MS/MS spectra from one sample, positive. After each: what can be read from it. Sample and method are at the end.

{"spectrum": "S1", "pepmass": 166.0860, "precursor_charge": "1+", "ms2": {"91.055": [58, "C7H7+ benzyl/tropylium"], "93.070": [65, "C7H9+ (C2H3NO2 lost)"], "102.044": 60, "103.054": [766, "C8H7+ (CH5NO2 lost)"], "104.056": 155, "118.065": [47, "C8H8N+ (CH4O2 lost)"], "119.073": 52, "120.081": [1000, "C8H10N+ phenylalanine immonium"], "121.083": 111}}
Result: Best structure, with high confidence: Phenylalanine, NC(Cc1ccccc1)C(=O)O (C9H11NO2, [M+H]+). Likely class: Carboxylic acids and derivatives. RT = 0.6 min.
Candidates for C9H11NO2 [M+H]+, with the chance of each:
  Phenylalanine, NC(Cc1ccccc1)C(=O)O, p=0.92
  other, p=0.08

{"spectrum": "S2", "pepmass": 240.2338, "precursor_charge": "1+", "ms2": {"109.100": [127, "C8H13+"], "159.053": 48, "165.165": [43, "C12H21+ (C3H9NO lost)"], "183.174": [183, "C12H23O+ (C3H7N lost)"], "240.232": [1000, "precursor"]}}
Result: Ion formula C15H30NO+; adduct and structure open. May be an in-source fragment. RT = 6.1 min

{"spectrum": "S3", "pepmass": 343.2972, "precursor_charge": "1+", "ms2": {"95.086": 23, "109.101": 34, "183.174": [147, "C12H23O+"], "240.234": [1000, "C15H30NO+"], "240.740": 54, "241.236": 365, "242.238": 28}}
Result: Ion formula C19H39N2O3+; adduct and structure open. RT = 6.1 min

{"spectrum": "S4", "pepmass": 365.2776, "precursor_charge": "1+", "ms2": {"95.088": 44, "126.052": [156, "C4H9NNaO2+"], "240.232": [941, "C15H30NO+"], "241.235": 165, "262.214": 487, "263.216": 58, "283.121": 67, "307.272": 1000, "308.276": 131, "365.276": [315, "precursor"]}}
Result: [M+Na]+ of C19H38N2O3: Lauramidopropyl betaine, CCCCCCCCCCCC(=O)NCCC[N+](C)(C)CC(=O)[O-], or an isomer much like it. RT = 6.1 min.
Candidates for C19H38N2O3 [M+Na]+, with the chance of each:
  Lauramidopropyl betaine, CCCCCCCCCCCC(=O)NCCC[N+](C)(C)CC(=O)[O-], p=0.97
  other, p=0.03

{"spectrum": "S5", "pepmass": 275.0491, "precursor_charge": "1+", "ms2": {"108.043": [22, "C6H6NO+"], "193.075": [69, "C13H9N2+ (H2O3S lost)"], "194.084": 518, "195.091": [140, "C13H11N2+ (SO3 lost)"], "209.071": 30, "210.078": 28, "211.085": [70, "C13H11N2O+ (O2S lost)"], "226.074": 299, "227.075": 44, "275.049": [1000, "precursor"]}}
Result: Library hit: Ensulizole; C13H10N2O3S; [M+H]+; c1cccc(-c2nc3cc(S(=O)(=O)O)ccc3[nH]2)c1. RT = 2.7 min

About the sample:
Organism listed for the study: Homo sapiens
MS platform: maXis
Health: no asthma
Material: child mattress dust
Data set: Mattress Dust
Tags: asthma
